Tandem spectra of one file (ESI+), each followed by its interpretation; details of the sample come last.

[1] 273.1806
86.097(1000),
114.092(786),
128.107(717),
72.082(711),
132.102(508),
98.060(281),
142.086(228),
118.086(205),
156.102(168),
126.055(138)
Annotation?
Ion C13H25N2O4+, likely [M+H]+ of C13H24N2O4; structure open. Confidence 1.00. RT = 1.8 min.
Peak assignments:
  72.082 C4H10N+
  86.097 C5H12N+
  98.060 C5H8NO+
  114.092 C6H12NO+
  118.086 C5H12NO2+
  126.055 C6H8NO2+
  128.107 C7H14NO+
  132.102 C6H14NO2+
  142.086 C7H12NO2+
  156.102 C8H14NO2+
Possible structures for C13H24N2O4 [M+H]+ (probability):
  CC(=O)NC(CC(C)C)C(=O)NC(C(=O)O)C(C)C: 5%
  CCC(C)C(NC(C)=O)C(=O)NC(C(=O)O)C(C)C (in silico): 5%
  CC(=O)NC(C(=O)NC(CC(C)C)C(=O)O)C(C)C: 4%
  none of these: 86%

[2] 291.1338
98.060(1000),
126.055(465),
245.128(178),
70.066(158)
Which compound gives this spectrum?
Ion formula C15H19N2O4+; adduct and structure open. Confidence 1.00. RT = 1.8 min.
Peak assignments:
  70.066 C4H8N+
  98.060 C5H8NO+
  126.055 C6H8NO2+
  245.128 C14H17N2O2+ (loss of CH2O2)

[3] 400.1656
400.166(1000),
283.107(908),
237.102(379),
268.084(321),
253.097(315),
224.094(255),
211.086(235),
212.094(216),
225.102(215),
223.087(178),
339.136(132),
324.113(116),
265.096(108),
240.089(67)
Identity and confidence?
Ion C24H22N3O3+, likely [M+H]+ of C24H21N3O3; structure open. Confidence 0.96. RT = 1.8 min.
Peak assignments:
  211.086 C13H11N2O+
  212.094 C13H12N2O+•
  223.087 C14H11N2O+
  224.094 C14H12N2O+•
  225.102 C14H13N2O+
  237.102 C15H13N2O+
  253.097 C15H13N2O2+
  265.096 C16H13N2O2+
  268.084 C15H12N2O3+•
  283.107 C16H15N2O3+
  324.113 C21H14N3O+ (loss of C3H8O2)
  339.136 C22H17N3O+•
  400.166 C24H22N3O3+ (precursor)

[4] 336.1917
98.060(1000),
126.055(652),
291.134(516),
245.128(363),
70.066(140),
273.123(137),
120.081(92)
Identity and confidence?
Ion formula C17H26N3O4+; adduct and structure open. Confidence 0.98. RT = 1.8 min.
Peak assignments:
  70.066 C4H8N+
  98.060 C5H8NO+
  120.081 C8H10N+
  126.055 C6H8NO2+
  245.128 C14H17N2O2+ (loss of C3H9NO2)
  273.123 C15H17N2O3+ (loss of C2H9NO)
  291.134 C15H19N2O4+ (loss of C2H7N)

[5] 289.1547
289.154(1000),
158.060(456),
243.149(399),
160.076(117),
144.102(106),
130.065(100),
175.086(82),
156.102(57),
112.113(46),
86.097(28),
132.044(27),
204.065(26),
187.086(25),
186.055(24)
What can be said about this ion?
Ion C16H21N2O3+, likely [M+H]+ of C16H20N2O3; structure open. Confidence 0.82. RT = 1.8 min.
Peak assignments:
  86.097 C5H12N+
  112.113 C7H14N+
  130.065 C9H8N+
  132.044 C8H6NO+
  144.102 C7H14NO2+
  156.102 C8H14NO2+
  158.060 C10H8NO+
  160.076 C10H10NO+
  175.086 C10H11N2O+
  186.055 C11H8NO2+
  187.086 C11H11N2O+
  204.065 C11H10NO3+ (loss of C5H11N)
  243.149 C15H19N2O+ (loss of CH2O2)
  289.154 C16H21N2O3+ (precursor)

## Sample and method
Organism: Pseudomonas aeruginosa
MS platform: Q Exactive Focus
Preparation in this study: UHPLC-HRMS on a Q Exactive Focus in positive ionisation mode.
This injection: genotype: wild type; strain: PA14; method: UHPLC-HRMS Q Exactive Focus positive mode
Data set: PA M1 PA14 dataset workshop material
